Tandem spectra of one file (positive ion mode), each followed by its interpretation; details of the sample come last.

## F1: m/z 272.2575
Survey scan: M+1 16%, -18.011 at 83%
strong (20-100%): 254.2470 [C16H32NO+ loss of H2O]	272.2576 [C16H34NO2+ precursor]
weak (0-5%): 86.0604	100.0758	118.0860
Identity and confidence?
C16H34NO2+; most likely C16H33NO2 as [M+H]+. No structure assigned. Eluted at 1.3 min. Energy setting: 25.

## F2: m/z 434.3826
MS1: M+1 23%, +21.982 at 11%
strong (20-100%): 434.3827 [C24H52NO5+ precursor]
medium (5-20%): 328.3202 [C20H42NO2+ loss of C4H10O3]	372.3465 [C22H46NO3+ loss of C2H6O2]
weak (0-5%): 284.2940 [C18H38NO+ loss of C6H14O4]
Annotation?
C24H52NO5+; most likely C24H51NO5 as [M+H]+. No structure assigned. Likely class: Organonitrogen compounds. Eluted at 1.3 min. Energy setting: 25.
Chance of each structure for C24H51NO5 [M+H]+: 21% CCCCCCCCCCCCCCN(CCOCCO)CCOCCOCCO (in silico); 79% none of these

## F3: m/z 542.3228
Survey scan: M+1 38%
strong (20-100%): 104.1071 [C5H14NO+]	184.0728 [C5H15NO4P+]	542.3233 [C28H49NO7P+ precursor]
medium (5-20%): 86.0968 [C5H12N+]	524.3123 [C28H47NO6P+ loss of H2O]
weak (0-5%): 125.0001	258.1093
What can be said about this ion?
lysophosphatidylcholine; LPC 20:5; C28H48NO7P; [M+H]+. The chain is known only by its carbons and double bonds. Eluted at 1.3 min. Energy setting: 25.

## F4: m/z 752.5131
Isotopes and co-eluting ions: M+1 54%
strong (20-100%): 87.0443 [C4H7O2+]	89.0600 [C4H9O2+]	133.0857 [C6H13O3+]	177.1118 [C8H17O4+]	233.1896 [C16H25O+]	277.2156 [C18H29O2+]	735.4880 [C38H71O13+ loss of NH3]	752.5140 [C38H74NO13+ precursor]
medium (5-20%): 131.0706 [C6H11O3+]	165.0907 [C10H13O2+]
Which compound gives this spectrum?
C38H74NO13+; most likely C38H70O13 as [M+NH4]+. No structure assigned. Eluted at 1.3 min. Energy setting: 25.
Chance of each structure for C38H70O13 [M+NH4]+: 48% CC(C)(C)CC(C)(C)c1ccc(OCCOCCOCCOCCOCCOCCOCCOCCOCCOCCOCCOCCO)cc1; 12% CCCCCCCCc1ccc(OCCOCCOCCOCCOCCOCCOCCOCCOCCOCCOCCOCCO)cc1; 40% none of these

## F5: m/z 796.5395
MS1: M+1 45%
strong (20-100%): 87.0444 [C4H7O2+]	89.0600 [C4H9O2+]	133.0858 [C6H13O3+]	177.1118 [C8H17O4+]	233.1894 [C16H25O+]	277.2156 [C18H29O2+]	796.5396 [C40H78NO14+ precursor]
medium (5-20%): 131.0699 [C6H11O3+]	165.0905 [C10H13O2+]	779.5147 [C40H75O14+ loss of NH3]
Identity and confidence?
C40H78NO14+; most likely C40H74O14 as [M+NH4]+. No structure assigned. Likely class: Benzene and substituted derivatives. Eluted at 1.3 min. Energy setting: 25.
Chance of each structure for C40H74O14 [M+NH4]+: 48% Triton X-100.13, CC(C)(C)CC(C)(C)c1ccc(OCCOCCOCCOCCOCCOCCOCCOCCOCCOCCOCCOCCOCCO)cc1; 15% CCCCCCCCc1ccc(OCCOCCOCCOCCOCCOCCOCCOCCOCCOCCOCCOCCOCCO)cc1; 37% none of these

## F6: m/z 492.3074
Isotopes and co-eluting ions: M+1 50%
strong (20-100%): 104.1071 [C5H14NO+]	184.0729 [C5H15NO4P+]	492.3077 [C24H47NO7P+ precursor]
medium (5-20%): 90.9771	220.9340	288.9215	474.2971 [C24H45NO6P+ loss of H2O]
weak (0-5%): 86.0967 [C5H12N+]	96.9220	474.4650
Which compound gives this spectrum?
[M+H]+ of LPC 16:2, C24H46NO7P (rule-based lipid annotation). Eluted at 1.3 min. Energy setting: 25.

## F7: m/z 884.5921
strong (20-100%): 87.0441 [C4H7O2+]	89.0598 [C4H9O2+]	131.0700 [C6H11O3+]	133.0854 [C6H13O3+]	177.1121 [C8H17O4+]	184.0715	233.1903 [C16H25O+]	244.2320	277.2165 [C18H29O2+]	884.6007 [C44H86NO16+ precursor]
What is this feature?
The ion is C44H86NO16+. Eluted at 1.3 min. Energy setting: 25.

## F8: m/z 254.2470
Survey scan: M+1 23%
strong (20-100%): 254.2470 [C16H32NO+ precursor]
weak (0-5%): 83.0857 [C6H11+ loss of C10H21NO]	86.0602 [C4H8NO+ loss of C12H24]	95.0855 [C7H11+ loss of C9H21NO]	100.0758 [C5H10NO+ loss of C11H22]	213.8257	224.2367 [C15H30N+ loss of CH2O]	236.2361
What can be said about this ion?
The ion is C16H32NO+. Possibly formed in the source. Eluted at 1.3 min. Energy setting: 25.

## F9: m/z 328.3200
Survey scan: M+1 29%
strong (20-100%): 328.3199 [C20H42NO2+ precursor]
weak (0-5%): 132.1016 [C6H14NO2+ loss of C14H28]	146.1172 [C7H16NO2+ loss of C13H26]	273.1057
Which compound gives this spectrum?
The ion is C20H42NO2+. Eluted at 1.3 min. Energy setting: 25.

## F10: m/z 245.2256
strong (20-100%): 245.2259 [C18H29+ precursor]
medium (5-20%): 119.0854 [C9H11+ loss of C9H18]	121.1011 [C9H13+ loss of C9H16]	133.1009 [C10H13+ loss of C8H16]	147.1164 [C11H15+ loss of C7H14]	161.1320 [C12H17+ loss of C6H12]	163.1477 [C12H19+ loss of C6H10]	175.1478 [C13H19+ loss of C5H10]
weak (0-5%): 95.0857 [C7H11+ loss of C11H18]	189.1116
Which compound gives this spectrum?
The ion is C18H29+. Eluted at 1.4 min. Energy setting: 25.

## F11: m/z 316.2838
strong (20-100%): 88.0760 [C4H10NO+]	106.0864 [C4H12NO2+]	232.9278	280.2629 [C18H34NO+ loss of 2 H2O]
medium (5-20%): 85.1014 [C6H13+]	250.9380	254.2839 [C17H36N+ loss of CH2O3]	256.2628 [C16H34NO+ loss of C2H4O2]	298.2730
Which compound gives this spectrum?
The ion is C18H38NO3+. Eluted at 1.4 min. Energy setting: 25.

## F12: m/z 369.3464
strong (20-100%): 100.0759 [C5H10NO+]	310.2733 [C19H36NO2+ loss of C3H9N]
medium (5-20%): 90.9769
weak (0-5%): 83.0494	119.0858 [C9H11+]	220.9342	312.2682	334.2827
Identity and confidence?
The ion is C22H45N2O2+. Another ion of the same compound would help confirm this. Eluted at 1.4 min. Energy setting: 25.

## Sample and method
Species: Homo sapiens
Instrument: ABI Sciex 6600 TripleTOF
Material: Cultured cells
Genotype: circLARP2 knockout
Strain: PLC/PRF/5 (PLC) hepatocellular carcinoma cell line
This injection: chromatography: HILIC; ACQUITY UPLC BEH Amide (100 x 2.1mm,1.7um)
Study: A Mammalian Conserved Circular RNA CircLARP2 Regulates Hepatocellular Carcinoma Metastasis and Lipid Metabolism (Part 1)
